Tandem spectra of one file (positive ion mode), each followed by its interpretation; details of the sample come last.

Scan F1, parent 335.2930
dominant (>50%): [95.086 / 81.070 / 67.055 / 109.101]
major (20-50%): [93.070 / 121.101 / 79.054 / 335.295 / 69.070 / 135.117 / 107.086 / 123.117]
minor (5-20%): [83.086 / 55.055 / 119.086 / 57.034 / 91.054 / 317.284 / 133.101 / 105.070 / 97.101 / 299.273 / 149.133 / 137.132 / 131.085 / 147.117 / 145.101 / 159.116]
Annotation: The ion is C22H39O2+. Class: Fatty Acyls. Retention time: 5.5 min.
Fragment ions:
  m/z 335.295 precursor
  m/z 317.284 C22H37O+ (H2O lost)
  m/z 299.273 C22H35+ (2 H2O lost)
  m/z 159.116 C12H15+ (C10H24O2 lost)
  m/z 149.133 C11H17+ (C11H22O2 lost)
  m/z 147.117 C11H15+ (C11H24O2 lost)
  m/z 145.101 C11H13+ (C11H26O2 lost)
  m/z 137.132 C10H17+ (C12H22O2 lost)
  m/z 133.101 C10H13+
  m/z 131.085 C10H11+
  m/z 123.117 C9H15+
  m/z 119.086 C9H11+
  m/z 109.101 C8H13+
  m/z 107.086 C8H11+
  m/z 105.070 C8H9+
  m/z 97.101 C7H13+
  m/z 95.086 C7H11+
  m/z 93.070 C7H9+
  m/z 91.054 C7H7+
  m/z 83.086 C6H11+
  m/z 81.070 C6H9+
  m/z 79.054 C6H7+
  m/z 69.070 C5H9+
  m/z 67.055 C5H7+
  m/z 57.034 C3H5O+
  m/z 55.055 C4H7+

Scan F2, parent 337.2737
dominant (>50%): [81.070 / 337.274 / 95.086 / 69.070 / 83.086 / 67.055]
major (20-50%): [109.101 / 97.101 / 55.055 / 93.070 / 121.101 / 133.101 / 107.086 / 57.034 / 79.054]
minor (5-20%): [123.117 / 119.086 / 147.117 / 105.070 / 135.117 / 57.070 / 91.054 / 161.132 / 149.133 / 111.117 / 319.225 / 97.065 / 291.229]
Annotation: The ion is C21H37O3+. Retention time: 5.7 min.
Fragment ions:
  m/z 337.274 precursor
  m/z 161.132 C12H17+ (C9H20O3 lost)
  m/z 149.133 C11H17+ (C10H20O3 lost)
  m/z 147.117 C11H15+ (C10H22O3 lost)
  m/z 133.101 C10H13+
  m/z 123.117 C9H15+
  m/z 119.086 C9H11+
  m/z 111.117 C8H15+
  m/z 109.101 C8H13+
  m/z 107.086 C8H11+
  m/z 105.070 C8H9+
  m/z 97.101 C7H13+
  m/z 97.065 C6H9O+
  m/z 95.086 C7H11+
  m/z 93.070 C7H9+
  m/z 91.054 C7H7+
  m/z 83.086 C6H11+
  m/z 81.070 C6H9+
  m/z 79.054 C6H7+
  m/z 69.070 C5H9+
  m/z 67.055 C5H7+
  m/z 57.070 C4H9+
  m/z 57.034 C3H5O+
  m/z 55.055 C4H7+

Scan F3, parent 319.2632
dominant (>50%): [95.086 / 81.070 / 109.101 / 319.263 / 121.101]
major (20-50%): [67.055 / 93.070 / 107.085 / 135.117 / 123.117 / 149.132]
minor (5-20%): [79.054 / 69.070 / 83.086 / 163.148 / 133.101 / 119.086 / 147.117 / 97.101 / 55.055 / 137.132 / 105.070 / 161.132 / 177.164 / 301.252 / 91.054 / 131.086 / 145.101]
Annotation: The ion is C21H35O2+. Retention time: 5.5 min.
Fragment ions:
  m/z 319.263 precursor
  m/z 301.252 C21H33O+ (H2O lost)
  m/z 177.164 C13H21+ (C8H14O2 lost)
  m/z 163.148 C12H19+ (C9H16O2 lost)
  m/z 161.132 C12H17+ (C9H18O2 lost)
  m/z 149.132 C11H17+ (C10H18O2 lost)
  m/z 147.117 C11H15+ (C10H20O2 lost)
  m/z 145.101 C11H13+ (C10H22O2 lost)
  m/z 137.132 C10H17+ (C11H18O2 lost)
  m/z 133.101 C10H13+ (C11H22O2 lost)
  m/z 131.086 C10H11+ (C11H24O2 lost)
  m/z 123.117 C9H15+ (C12H20O2 lost)
  m/z 119.086 C9H11+
  m/z 109.101 C8H13+
  m/z 107.085 C8H11+
  m/z 105.070 C8H9+
  m/z 97.101 C7H13+
  m/z 95.086 C7H11+
  m/z 93.070 C7H9+
  m/z 91.054 C7H7+
  m/z 83.086 C6H11+
  m/z 81.070 C6H9+
  m/z 79.054 C6H7+
  m/z 69.070 C5H9+
  m/z 67.055 C5H7+
  m/z 55.055 C4H7+

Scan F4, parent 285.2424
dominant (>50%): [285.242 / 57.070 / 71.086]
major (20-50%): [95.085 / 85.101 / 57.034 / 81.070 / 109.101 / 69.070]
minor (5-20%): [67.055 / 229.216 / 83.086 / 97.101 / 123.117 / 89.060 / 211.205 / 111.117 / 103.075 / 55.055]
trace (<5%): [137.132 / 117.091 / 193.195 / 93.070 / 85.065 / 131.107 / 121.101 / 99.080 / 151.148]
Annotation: The ion is C17H33O3+. Class: Glycerolipids. Retention time: 5.5 min.
Fragment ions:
  m/z 285.242 precursor
  m/z 229.216 C14H29O2+ (C3H4O lost)
  m/z 211.205 C14H27O+ (C3H6O2 lost)
  m/z 137.132 C10H17+ (C7H16O3 lost)
  m/z 123.117 C9H15+ (C8H18O3 lost)
  m/z 111.117 C8H15+ (C9H18O3 lost)
  m/z 109.101 C8H13+ (C9H20O3 lost)
  m/z 103.075 C5H11O2+ (C12H22O lost)
  m/z 97.101 C7H13+ (C10H20O3 lost)
  m/z 95.085 C7H11+ (C10H22O3 lost)
  m/z 85.101 C6H13+
  m/z 83.086 C6H11+
  m/z 81.070 C6H9+
  m/z 71.086 C5H11+
  m/z 69.070 C5H9+
  m/z 67.055 C5H7+
  m/z 57.070 C4H9+
  m/z 57.034 C3H5O+
  m/z 55.055 C4H7+

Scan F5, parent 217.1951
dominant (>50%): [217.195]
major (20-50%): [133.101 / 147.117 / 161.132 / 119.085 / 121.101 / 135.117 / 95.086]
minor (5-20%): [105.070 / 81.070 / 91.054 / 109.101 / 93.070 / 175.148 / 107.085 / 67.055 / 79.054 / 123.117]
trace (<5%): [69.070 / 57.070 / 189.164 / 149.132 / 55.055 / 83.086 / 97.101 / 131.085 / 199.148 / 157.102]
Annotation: The ion is C16H25+. Retention time: 5.5 min.
Fragment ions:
  m/z 217.195 precursor
  m/z 189.164 C14H21+ (C2H4 lost)
  m/z 175.148 C13H19+ (C3H6 lost)
  m/z 161.132 C12H17+ (C4H8 lost)
  m/z 149.132 C11H17+ (C5H8 lost)
  m/z 147.117 C11H15+ (C5H10 lost)
  m/z 133.101 C10H13+ (C6H12 lost)
  m/z 131.085 C10H11+ (C6H14 lost)
  m/z 123.117 C9H15+ (C7H10 lost)
  m/z 119.085 C9H11+ (C7H14 lost)
  m/z 109.101 C8H13+ (C8H12 lost)
  m/z 107.085 C8H11+ (C8H14 lost)
  m/z 105.070 C8H9+ (C8H16 lost)
  m/z 97.101 C7H13+ (C9H12 lost)
  m/z 95.086 C7H11+ (C9H14 lost)
  m/z 93.070 C7H9+ (C9H16 lost)
  m/z 91.054 C7H7+ (C9H18 lost)
  m/z 83.086 C6H11+ (C10H14 lost)
  m/z 81.070 C6H9+ (C10H16 lost)
  m/z 79.054 C6H7+ (C10H18 lost)
  m/z 69.070 C5H9+ (C11H16 lost)
  m/z 67.055 C5H7+ (C11H18 lost)
  m/z 57.070 C4H9+ (C12H16 lost)
  m/z 55.055 C4H7+ (C12H18 lost)

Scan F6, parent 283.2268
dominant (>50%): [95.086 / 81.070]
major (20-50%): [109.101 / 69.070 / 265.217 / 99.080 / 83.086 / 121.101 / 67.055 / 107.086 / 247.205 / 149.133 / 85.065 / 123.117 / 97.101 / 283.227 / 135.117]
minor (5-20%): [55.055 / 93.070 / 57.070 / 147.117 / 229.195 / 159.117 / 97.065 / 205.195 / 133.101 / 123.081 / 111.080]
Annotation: The ion is C17H31O3+. Retention time: 5.7 min.
Fragment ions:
  m/z 283.227 precursor
  m/z 265.217 C17H29O2+ (H2O lost)
  m/z 247.205 C17H27O+ (2 H2O lost)
  m/z 229.195 C17H25+ (3 H2O lost)
  m/z 205.195 C15H25+ (C2H6O3 lost)
  m/z 149.133 C11H17+ (C6H14O3 lost)
  m/z 147.117 C11H15+ (C6H16O3 lost)
  m/z 133.101 C10H13+ (C7H18O3 lost)
  m/z 123.117 C9H15+ (C8H16O3 lost)
  m/z 123.081 C8H11O+ (C9H20O2 lost)
  m/z 111.080 C7H11O+ (C10H20O2 lost)
  m/z 109.101 C8H13+ (C9H18O3 lost)
  m/z 107.086 C8H11+ (C9H20O3 lost)
  m/z 99.080 C6H11O+ (C11H20O2 lost)
  m/z 97.101 C7H13+ (C10H18O3 lost)
  m/z 97.065 C6H9O+ (C11H22O2 lost)
  m/z 95.086 C7H11+ (C10H20O3 lost)
  m/z 93.070 C7H9+ (C10H22O3 lost)
  m/z 85.065 C5H9O+ (C12H22O2 lost)
  m/z 83.086 C6H11+
  m/z 81.070 C6H9+
  m/z 69.070 C5H9+
  m/z 67.055 C5H7+
  m/z 57.070 C4H9+
  m/z 55.055 C4H7+

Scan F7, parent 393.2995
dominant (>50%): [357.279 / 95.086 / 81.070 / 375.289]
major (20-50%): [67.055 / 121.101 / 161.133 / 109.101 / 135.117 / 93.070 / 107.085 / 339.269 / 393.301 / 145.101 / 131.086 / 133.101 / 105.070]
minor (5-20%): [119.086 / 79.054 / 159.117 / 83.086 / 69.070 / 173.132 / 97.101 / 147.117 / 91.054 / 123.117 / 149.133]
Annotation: The ion is C24H41O4+. Retention time: 5.6 min.
Fragment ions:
  m/z 393.301 precursor
  m/z 375.289 C24H39O3+ (H2O lost)
  m/z 357.279 C24H37O2+ (2 H2O lost)
  m/z 339.269 C24H35O+ (3 H2O lost)
  m/z 173.132 C13H17+
  m/z 161.133 C12H17+
  m/z 159.117 C12H15+
  m/z 149.133 C11H17+
  m/z 147.117 C11H15+
  m/z 145.101 C11H13+
  m/z 133.101 C10H13+
  m/z 131.086 C10H11+
  m/z 123.117 C9H15+
  m/z 119.086 C9H11+
  m/z 109.101 C8H13+
  m/z 107.085 C8H11+
  m/z 105.070 C8H9+
  m/z 97.101 C7H13+
  m/z 95.086 C7H11+
  m/z 93.070 C7H9+
  m/z 91.054 C7H7+
  m/z 83.086 C6H11+
  m/z 81.070 C6H9+
  m/z 79.054 C6H7+
  m/z 69.070 C5H9+
  m/z 67.055 C5H7+

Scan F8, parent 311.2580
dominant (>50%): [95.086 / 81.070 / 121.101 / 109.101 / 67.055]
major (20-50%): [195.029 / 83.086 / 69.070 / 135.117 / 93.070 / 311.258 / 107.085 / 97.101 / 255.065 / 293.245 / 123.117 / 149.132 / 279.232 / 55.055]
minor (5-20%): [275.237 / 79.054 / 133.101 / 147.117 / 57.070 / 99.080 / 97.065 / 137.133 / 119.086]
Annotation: The ion is C19H35O3+. Retention time: 5.6 min.
Fragment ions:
  m/z 311.258 precursor
  m/z 279.232 C18H31O2+ (CH4O lost)
  m/z 275.237 C19H31O+ (2 H2O lost)
  m/z 149.132 C11H17+ (C8H18O3 lost)
  m/z 147.117 C11H15+ (C8H20O3 lost)
  m/z 137.133 C10H17+ (C9H18O3 lost)
  m/z 133.101 C10H13+ (C9H22O3 lost)
  m/z 123.117 C9H15+ (C10H20O3 lost)
  m/z 119.086 C9H11+ (C10H24O3 lost)
  m/z 109.101 C8H13+
  m/z 107.085 C8H11+
  m/z 99.080 C6H11O+
  m/z 97.101 C7H13+
  m/z 97.065 C6H9O+
  m/z 95.086 C7H11+
  m/z 93.070 C7H9+
  m/z 83.086 C6H11+
  m/z 81.070 C6H9+
  m/z 79.054 C6H7+
  m/z 69.070 C5H9+
  m/z 67.055 C5H7+
  m/z 57.070 C4H9+
  m/z 55.055 C4H7+

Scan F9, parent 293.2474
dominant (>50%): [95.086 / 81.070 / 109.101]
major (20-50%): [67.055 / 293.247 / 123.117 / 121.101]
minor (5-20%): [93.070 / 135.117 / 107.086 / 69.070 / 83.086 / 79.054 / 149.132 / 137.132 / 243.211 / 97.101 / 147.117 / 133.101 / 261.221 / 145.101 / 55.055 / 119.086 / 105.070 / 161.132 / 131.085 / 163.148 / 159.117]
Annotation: The ion is C19H33O2+. Class: Fatty Acyls. Retention time: 5.6 min.
Fragment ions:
  m/z 293.247 precursor
  m/z 261.221 C18H29O+ (CH4O lost)
  m/z 243.211 C18H27+ (CH6O2 lost)
  m/z 163.148 C12H19+ (C7H14O2 lost)
  m/z 161.132 C12H17+ (C7H16O2 lost)
  m/z 159.117 C12H15+ (C7H18O2 lost)
  m/z 149.132 C11H17+ (C8H16O2 lost)
  m/z 147.117 C11H15+ (C8H18O2 lost)
  m/z 145.101 C11H13+ (C8H20O2 lost)
  m/z 137.132 C10H17+ (C9H16O2 lost)
  m/z 133.101 C10H13+ (C9H20O2 lost)
  m/z 131.085 C10H11+ (C9H22O2 lost)
  m/z 123.117 C9H15+ (C10H18O2 lost)
  m/z 119.086 C9H11+ (C10H22O2 lost)
  m/z 109.101 C8H13+ (C11H20O2 lost)
  m/z 107.086 C8H11+ (C11H22O2 lost)
  m/z 105.070 C8H9+ (C11H24O2 lost)
  m/z 97.101 C7H13+ (C12H20O2 lost)
  m/z 95.086 C7H11+ (C12H22O2 lost)
  m/z 93.070 C7H9+
  m/z 83.086 C6H11+
  m/z 81.070 C6H9+
  m/z 79.054 C6H7+
  m/z 69.070 C5H9+
  m/z 67.055 C5H7+
  m/z 55.055 C4H7+

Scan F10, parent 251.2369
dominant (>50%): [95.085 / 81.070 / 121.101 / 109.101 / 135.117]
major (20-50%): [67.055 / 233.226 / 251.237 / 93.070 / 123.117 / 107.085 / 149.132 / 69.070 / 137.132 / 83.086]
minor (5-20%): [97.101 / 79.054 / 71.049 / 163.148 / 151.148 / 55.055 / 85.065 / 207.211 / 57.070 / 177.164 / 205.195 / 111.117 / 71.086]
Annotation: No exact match. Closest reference: FA 18:1 ([M+H-H2O]+ 265.2526), shifted by -14.0157 (-CH2). (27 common, 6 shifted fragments) That gives C17H31O+. Retention time: 5.7 min.
Fragment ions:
  m/z 251.237 precursor
  m/z 233.226 C17H29+ (H2O lost)
  m/z 177.164 C13H21+ (C4H10O lost)
  m/z 163.148 C12H19+ (C5H12O lost)
  m/z 151.148 C11H19+ (C6H12O lost)
  m/z 149.132 C11H17+ (C6H14O lost)
  m/z 137.132 C10H17+ (C7H14O lost)
  m/z 123.117 C9H15+ (C8H16O lost)
  m/z 111.117 C8H15+ (C9H16O lost)
  m/z 109.101 C8H13+ (C9H18O lost)
  m/z 107.085 C8H11+ (C9H20O lost)
  m/z 97.101 C7H13+ (C10H18O lost)
  m/z 95.085 C7H11+ (C10H20O lost)
  m/z 93.070 C7H9+ (C10H22O lost)
  m/z 85.065 C5H9O+ (C12H22 lost)
  m/z 83.086 C6H11+ (C11H20O lost)
  m/z 81.070 C6H9+ (C11H22O lost)
  m/z 79.054 C6H7+ (C11H24O lost)
  m/z 71.086 C5H11+ (C12H20O lost)
  m/z 71.049 C4H7O+ (C13H24 lost)
  m/z 69.070 C5H9+ (C12H22O lost)
  m/z 67.055 C5H7+ (C12H24O lost)
  m/z 57.070 C4H9+ (C13H22O lost)
  m/z 55.055 C4H7+ (C13H24O lost)

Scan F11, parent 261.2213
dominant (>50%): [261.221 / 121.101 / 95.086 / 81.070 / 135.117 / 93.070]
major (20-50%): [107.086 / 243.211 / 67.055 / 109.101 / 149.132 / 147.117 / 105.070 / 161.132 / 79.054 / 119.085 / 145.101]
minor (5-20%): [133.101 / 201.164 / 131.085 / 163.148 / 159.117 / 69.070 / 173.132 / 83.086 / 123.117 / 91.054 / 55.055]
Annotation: The ion is C18H29O+. Retention time: 5.6 min.
Fragment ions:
  m/z 261.221 precursor
  m/z 243.211 C18H27+ (H2O lost)
  m/z 201.164 C15H21+ (C3H8O lost)
  m/z 173.132 C13H17+ (C5H12O lost)
  m/z 163.148 C12H19+ (C6H10O lost)
  m/z 161.132 C12H17+ (C6H12O lost)
  m/z 159.117 C12H15+ (C6H14O lost)
  m/z 149.132 C11H17+ (C7H12O lost)
  m/z 147.117 C11H15+ (C7H14O lost)
  m/z 145.101 C11H13+ (C7H16O lost)
  m/z 133.101 C10H13+ (C8H16O lost)
  m/z 131.085 C10H11+ (C8H18O lost)
  m/z 123.117 C9H15+ (C9H14O lost)
  m/z 119.085 C9H11+ (C9H18O lost)
  m/z 109.101 C8H13+ (C10H16O lost)
  m/z 107.086 C8H11+ (C10H18O lost)
  m/z 105.070 C8H9+ (C10H20O lost)
  m/z 95.086 C7H11+ (C11H18O lost)
  m/z 93.070 C7H9+ (C11H20O lost)
  m/z 91.054 C7H7+ (C11H22O lost)
  m/z 83.086 C6H11+ (C12H18O lost)
  m/z 81.070 C6H9+ (C12H20O lost)
  m/z 79.054 C6H7+ (C12H22O lost)
  m/z 69.070 C5H9+ (C13H20O lost)
  m/z 67.055 C5H7+ (C13H22O lost)
  m/z 55.055 C4H7+

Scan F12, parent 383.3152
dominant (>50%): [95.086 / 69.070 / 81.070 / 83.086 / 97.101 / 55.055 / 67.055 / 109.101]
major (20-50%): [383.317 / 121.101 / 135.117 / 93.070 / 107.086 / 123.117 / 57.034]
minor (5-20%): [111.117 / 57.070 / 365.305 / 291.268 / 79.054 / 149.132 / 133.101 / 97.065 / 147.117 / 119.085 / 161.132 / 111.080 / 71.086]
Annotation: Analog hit: FA 22:1 | [M+H]+ | delta +43.9898 | +CO2. 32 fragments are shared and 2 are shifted. Likely C23H42O4, observed as [M+H]+. Suggests a carboxyl group added. Retention time: 5.5 min.
Fragment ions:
  m/z 383.317 precursor
  m/z 365.305 C23H41O3+ (H2O lost)
  m/z 149.132 C11H17+
  m/z 123.117 C9H15+
  m/z 111.117 C8H15+
  m/z 111.080 C7H11O+
  m/z 109.101 C8H13+
  m/z 107.086 C8H11+
  m/z 97.101 C7H13+
  m/z 97.065 C6H9O+
  m/z 95.086 C7H11+
  m/z 93.070 C7H9+
  m/z 83.086 C6H11+
  m/z 81.070 C6H9+
  m/z 79.054 C6H7+
  m/z 71.086 C5H11+
  m/z 69.070 C5H9+
  m/z 67.055 C5H7+
  m/z 57.070 C4H9+
  m/z 57.034 C3H5O+
  m/z 55.055 C4H7+

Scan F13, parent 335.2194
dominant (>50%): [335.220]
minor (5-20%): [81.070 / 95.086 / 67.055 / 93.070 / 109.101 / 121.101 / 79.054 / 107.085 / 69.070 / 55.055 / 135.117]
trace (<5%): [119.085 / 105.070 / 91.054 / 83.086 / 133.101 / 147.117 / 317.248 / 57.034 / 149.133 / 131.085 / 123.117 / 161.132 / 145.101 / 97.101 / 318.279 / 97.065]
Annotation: C18H32NaO4+; most likely C18H32O4 as [M+Na]+. No structure assigned. Retention time: 5.7 min.
Fragment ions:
  m/z 335.220 precursor
  m/z 161.132 C12H17+ (C6H15NaO4 lost)
  m/z 149.133 C11H17+ (C7H15NaO4 lost)
  m/z 147.117 C11H15+ (C7H17NaO4 lost)
  m/z 145.101 C11H13+ (C7H19NaO4 lost)
  m/z 133.101 C10H13+
  m/z 131.085 C10H11+
  m/z 123.117 C9H15+
  m/z 119.085 C9H11+
  m/z 109.101 C8H13+
  m/z 107.085 C8H11+
  m/z 105.070 C8H9+
  m/z 97.101 C7H13+
  m/z 97.065 C6H9O+
  m/z 95.086 C7H11+
  m/z 93.070 C7H9+
  m/z 91.054 C7H7+
  m/z 83.086 C6H11+
  m/z 81.070 C6H9+
  m/z 79.054 C6H7+
  m/z 69.070 C5H9+
  m/z 67.055 C5H7+
  m/z 57.034 C3H5O+
  m/z 55.055 C4H7+

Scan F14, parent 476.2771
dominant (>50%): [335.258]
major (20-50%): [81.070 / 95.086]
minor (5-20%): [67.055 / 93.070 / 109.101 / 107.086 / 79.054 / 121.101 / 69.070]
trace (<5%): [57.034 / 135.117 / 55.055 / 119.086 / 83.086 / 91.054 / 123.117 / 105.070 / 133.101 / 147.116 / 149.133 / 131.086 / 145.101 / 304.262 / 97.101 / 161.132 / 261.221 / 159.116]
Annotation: LPE 18:3, C23H42NO7P, [M+H]+; lysophosphatidylethanolamine by its class-specific fragments. Retention time: 5.6 min.
Fragment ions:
  m/z 335.258 C21H35O3+ (C2H8NO4P lost)
  m/z 109.101 C8H13+
  m/z 107.086 C8H11+
  m/z 95.086 C7H11+
  m/z 93.070 C7H9+
  m/z 81.070 C6H9+
  m/z 79.054 C6H7+
  m/z 69.070 C5H9+
  m/z 67.055 C5H7+
  m/z 57.034 C3H5O+

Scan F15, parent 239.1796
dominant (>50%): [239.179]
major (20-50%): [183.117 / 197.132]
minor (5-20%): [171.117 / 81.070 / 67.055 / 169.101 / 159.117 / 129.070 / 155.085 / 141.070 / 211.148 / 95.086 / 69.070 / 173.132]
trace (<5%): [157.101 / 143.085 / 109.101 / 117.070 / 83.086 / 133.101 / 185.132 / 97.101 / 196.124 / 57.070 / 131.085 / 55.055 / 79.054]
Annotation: The ion is C18H23+. Retention time: 5.6 min.
Fragment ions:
  m/z 239.179 precursor
  m/z 211.148 C16H19+ (C2H4 lost)
  m/z 197.132 C15H17+ (C3H6 lost)
  m/z 185.132 C14H17+ (C4H6 lost)
  m/z 183.117 C14H15+ (C4H8 lost)
  m/z 173.132 C13H17+ (C5H6 lost)
  m/z 171.117 C13H15+ (C5H8 lost)
  m/z 169.101 C13H13+ (C5H10 lost)
  m/z 159.117 C12H15+ (C6H8 lost)
  m/z 157.101 C12H13+ (C6H10 lost)
  m/z 155.085 C12H11+ (C6H12 lost)
  m/z 143.085 C11H11+ (C7H12 lost)
  m/z 141.070 C11H9+ (C7H14 lost)
  m/z 133.101 C10H13+ (C8H10 lost)
  m/z 131.085 C10H11+ (C8H12 lost)
  m/z 129.070 C10H9+ (C8H14 lost)
  m/z 117.070 C9H9+ (C9H14 lost)
  m/z 109.101 C8H13+ (C10H10 lost)
  m/z 97.101 C7H13+ (C11H10 lost)
  m/z 95.086 C7H11+ (C11H12 lost)
  m/z 83.086 C6H11+ (C12H12 lost)
  m/z 81.070 C6H9+ (C12H14 lost)
  m/z 79.054 C6H7+ (C12H16 lost)
  m/z 69.070 C5H9+ (C13H14 lost)
  m/z 67.055 C5H7+ (C13H16 lost)
  m/z 57.070 C4H9+ (C14H14 lost)
  m/z 55.055 C4H7+ (C14H16 lost)

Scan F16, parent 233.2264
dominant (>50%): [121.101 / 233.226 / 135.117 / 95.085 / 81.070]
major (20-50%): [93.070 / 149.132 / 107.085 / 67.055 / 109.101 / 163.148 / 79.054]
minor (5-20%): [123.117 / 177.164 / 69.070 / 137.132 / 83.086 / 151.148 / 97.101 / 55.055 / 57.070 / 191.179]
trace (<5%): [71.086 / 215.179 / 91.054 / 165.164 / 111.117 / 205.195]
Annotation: The ion is C17H29+. Retention time: 5.7 min.
Fragment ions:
  m/z 233.226 precursor
  m/z 191.179 C14H23+ (C3H6 lost)
  m/z 177.164 C13H21+ (C4H8 lost)
  m/z 163.148 C12H19+ (C5H10 lost)
  m/z 151.148 C11H19+ (C6H10 lost)
  m/z 149.132 C11H17+ (C6H12 lost)
  m/z 137.132 C10H17+ (C7H12 lost)
  m/z 123.117 C9H15+ (C8H14 lost)
  m/z 109.101 C8H13+ (C9H16 lost)
  m/z 107.085 C8H11+ (C9H18 lost)
  m/z 97.101 C7H13+ (C10H16 lost)
  m/z 95.085 C7H11+ (C10H18 lost)
  m/z 93.070 C7H9+ (C10H20 lost)
  m/z 83.086 C6H11+ (C11H18 lost)
  m/z 81.070 C6H9+ (C11H20 lost)
  m/z 79.054 C6H7+ (C11H22 lost)
  m/z 69.070 C5H9+ (C12H20 lost)
  m/z 67.055 C5H7+ (C12H22 lost)
  m/z 57.070 C4H9+ (C13H20 lost)
  m/z 55.055 C4H7+ (C13H22 lost)

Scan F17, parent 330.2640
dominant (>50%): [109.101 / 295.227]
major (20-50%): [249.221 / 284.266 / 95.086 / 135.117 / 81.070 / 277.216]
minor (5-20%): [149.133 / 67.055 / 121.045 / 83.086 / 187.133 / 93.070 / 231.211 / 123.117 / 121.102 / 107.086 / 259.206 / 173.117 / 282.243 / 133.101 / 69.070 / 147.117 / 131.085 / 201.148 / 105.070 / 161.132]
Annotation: C18H36NO4+; most likely C18H32O4 as [M+NH4]+. No structure assigned. Retention time: 5.5 min.
Fragment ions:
  m/z 295.227 C18H31O3+ (H2O + NH3 lost)
  m/z 282.243 C17H32NO2+ (CH4O2 lost)
  m/z 277.216 C18H29O2+ (2 H2O + NH3 lost)
  m/z 259.206 C18H27O+ (H9NO3 lost)
  m/z 249.221 C17H29O+ (CH7NO3 lost)
  m/z 231.211 C17H27+ (CH9NO4 lost)
  m/z 201.148 C11H21O3+ (C7H15NO lost)
  m/z 187.133 C10H19O3+ (C8H17NO lost)
  m/z 173.117 C9H17O3+ (C9H19NO lost)
  m/z 161.132 C12H17+ (C6H19NO4 lost)
  m/z 149.133 C11H17+ (C7H19NO4 lost)
  m/z 147.117 C11H15+ (C7H21NO4 lost)
  m/z 133.101 C10H13+ (C8H23NO4 lost)
  m/z 131.085 C10H11+ (C8H25NO4 lost)
  m/z 123.117 C9H15+
  m/z 109.101 C8H13+
  m/z 107.086 C8H11+
  m/z 105.070 C8H9+
  m/z 95.086 C7H11+
  m/z 93.070 C7H9+
  m/z 83.086 C6H11+
  m/z 81.070 C6H9+
  m/z 69.070 C5H9+
  m/z 67.055 C5H7+

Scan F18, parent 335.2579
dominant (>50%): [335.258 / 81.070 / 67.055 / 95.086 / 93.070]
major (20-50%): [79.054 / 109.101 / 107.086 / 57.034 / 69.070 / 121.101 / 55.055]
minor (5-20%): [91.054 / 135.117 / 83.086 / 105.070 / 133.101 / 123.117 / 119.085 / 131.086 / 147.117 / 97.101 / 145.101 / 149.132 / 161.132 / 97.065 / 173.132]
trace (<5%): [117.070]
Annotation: The ion is C21H35O3+. Possibly formed in the source. Co-elutes with F14, which gives this ion as a fragment: possibly formed in the source. Retention time: 5.6 min.
Fragment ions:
  m/z 335.258 precursor
  m/z 173.132 C13H17+ (C8H18O3 lost)
  m/z 161.132 C12H17+ (C9H18O3 lost)
  m/z 149.132 C11H17+ (C10H18O3 lost)
  m/z 147.117 C11H15+ (C10H20O3 lost)
  m/z 145.101 C11H13+ (C10H22O3 lost)
  m/z 133.101 C10H13+
  m/z 131.086 C10H11+
  m/z 123.117 C9H15+
  m/z 119.085 C9H11+
  m/z 117.070 C9H9+
  m/z 109.101 C8H13+
  m/z 107.086 C8H11+
  m/z 105.070 C8H9+
  m/z 97.101 C7H13+
  m/z 97.065 C6H9O+
  m/z 95.086 C7H11+
  m/z 93.070 C7H9+
  m/z 91.054 C7H7+
  m/z 83.086 C6H11+
  m/z 81.070 C6H9+
  m/z 79.054 C6H7+
  m/z 69.070 C5H9+
  m/z 67.055 C5H7+
  m/z 57.034 C3H5O+
  m/z 55.055 C4H7+

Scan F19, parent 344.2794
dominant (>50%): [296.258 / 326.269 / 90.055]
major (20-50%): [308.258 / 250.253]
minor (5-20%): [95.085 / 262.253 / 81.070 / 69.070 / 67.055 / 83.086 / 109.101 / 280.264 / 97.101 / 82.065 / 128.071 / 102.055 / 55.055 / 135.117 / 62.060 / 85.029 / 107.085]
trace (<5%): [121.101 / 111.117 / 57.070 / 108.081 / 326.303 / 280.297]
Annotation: The ion is C19H38NO4+. Retention time: 5.5 min.
Fragment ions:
  m/z 326.269 C19H36NO3+ (H2O lost)
  m/z 308.258 C19H34NO2+ (2 H2O lost)
  m/z 296.258 C18H34NO2+ (CH4O2 lost)
  m/z 280.264 C18H34NO+ (CH2O2 + H2O lost)
  m/z 262.253 C18H32N+ (CH6O4 lost)
  m/z 250.253 C17H32N+ (C2H6O4 lost)
  m/z 128.071 C6H10NO2+
  m/z 111.117 C8H15+
  m/z 109.101 C8H13+
  m/z 107.085 C8H11+
  m/z 102.055 C4H8NO2+
  m/z 97.101 C7H13+
  m/z 95.085 C7H11+
  m/z 90.055 C3H8NO2+
  m/z 85.029 C4H5O2+
  m/z 83.086 C6H11+
  m/z 82.065 C5H8N+
  m/z 81.070 C6H9+
  m/z 69.070 C5H9+
  m/z 67.055 C5H7+
  m/z 62.060 C2H8NO+
  m/z 57.070 C4H9+
  m/z 55.055 C4H7+

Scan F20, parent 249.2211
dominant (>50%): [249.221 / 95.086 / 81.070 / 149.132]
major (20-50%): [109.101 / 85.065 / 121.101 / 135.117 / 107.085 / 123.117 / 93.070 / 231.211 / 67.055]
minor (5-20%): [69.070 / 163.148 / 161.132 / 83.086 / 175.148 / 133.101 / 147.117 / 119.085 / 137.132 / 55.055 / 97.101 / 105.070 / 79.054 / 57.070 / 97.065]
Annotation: The ion is C17H29O+. Retention time: 5.6 min.
Fragment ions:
  m/z 249.221 precursor
  m/z 231.211 C17H27+ (H2O lost)
  m/z 175.148 C13H19+ (C4H10O lost)
  m/z 163.148 C12H19+ (C5H10O lost)
  m/z 161.132 C12H17+ (C5H12O lost)
  m/z 149.132 C11H17+ (C6H12O lost)
  m/z 147.117 C11H15+ (C6H14O lost)
  m/z 137.132 C10H17+ (C7H12O lost)
  m/z 133.101 C10H13+ (C7H16O lost)
  m/z 123.117 C9H15+ (C8H14O lost)
  m/z 119.085 C9H11+ (C8H18O lost)
  m/z 109.101 C8H13+ (C9H16O lost)
  m/z 107.085 C8H11+ (C9H18O lost)
  m/z 105.070 C8H9+ (C9H20O lost)
  m/z 97.101 C7H13+ (C10H16O lost)
  m/z 97.065 C6H9O+ (C11H20 lost)
  m/z 95.086 C7H11+ (C10H18O lost)
  m/z 93.070 C7H9+ (C10H20O lost)
  m/z 85.065 C5H9O+ (C12H20 lost)
  m/z 83.086 C6H11+ (C11H18O lost)
  m/z 81.070 C6H9+ (C11H20O lost)
  m/z 79.054 C6H7+ (C11H22O lost)
  m/z 69.070 C5H9+ (C12H20O lost)
  m/z 67.055 C5H7+ (C12H22O lost)
  m/z 57.070 C4H9+ (C13H20O lost)
  m/z 55.055 C4H7+ (C13H22O lost)

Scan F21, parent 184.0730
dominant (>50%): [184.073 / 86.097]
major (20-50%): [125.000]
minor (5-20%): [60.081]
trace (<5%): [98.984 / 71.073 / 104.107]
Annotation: The ion is C5H15NO4P+. Retention time: 5.6 min.
Fragment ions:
  m/z 184.073 precursor
  m/z 125.000 C2H6O4P+ (C3H9N lost)
  m/z 98.984 H4O4P+ (C5H11N lost)
  m/z 86.097 C5H12N+ (H3PO4 lost)
  m/z 60.081 C3H10N+ (C2H5O4P lost)

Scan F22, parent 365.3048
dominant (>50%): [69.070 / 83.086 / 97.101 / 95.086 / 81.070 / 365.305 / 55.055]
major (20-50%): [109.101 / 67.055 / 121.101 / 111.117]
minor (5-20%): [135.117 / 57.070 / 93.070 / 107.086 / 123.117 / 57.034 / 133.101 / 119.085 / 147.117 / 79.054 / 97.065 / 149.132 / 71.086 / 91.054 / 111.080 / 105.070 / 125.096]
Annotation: The ion is C23H41O3+. Retention time: 5.5 min.
Fragment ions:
  m/z 365.305 precursor
  m/z 149.132 C11H17+
  m/z 147.117 C11H15+
  m/z 133.101 C10H13+
  m/z 125.096 C8H13O+
  m/z 123.117 C9H15+
  m/z 119.085 C9H11+
  m/z 111.117 C8H15+
  m/z 111.080 C7H11O+
  m/z 109.101 C8H13+
  m/z 107.086 C8H11+
  m/z 105.070 C8H9+
  m/z 97.101 C7H13+
  m/z 97.065 C6H9O+
  m/z 95.086 C7H11+
  m/z 93.070 C7H9+
  m/z 91.054 C7H7+
  m/z 83.086 C6H11+
  m/z 81.070 C6H9+
  m/z 79.054 C6H7+
  m/z 71.086 C5H11+
  m/z 69.070 C5H9+
  m/z 67.055 C5H7+
  m/z 57.070 C4H9+
  m/z 57.034 C3H5O+
  m/z 55.055 C4H7+

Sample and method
Source given for the study: environmental samples
Instrument: Q Exactive
Preparation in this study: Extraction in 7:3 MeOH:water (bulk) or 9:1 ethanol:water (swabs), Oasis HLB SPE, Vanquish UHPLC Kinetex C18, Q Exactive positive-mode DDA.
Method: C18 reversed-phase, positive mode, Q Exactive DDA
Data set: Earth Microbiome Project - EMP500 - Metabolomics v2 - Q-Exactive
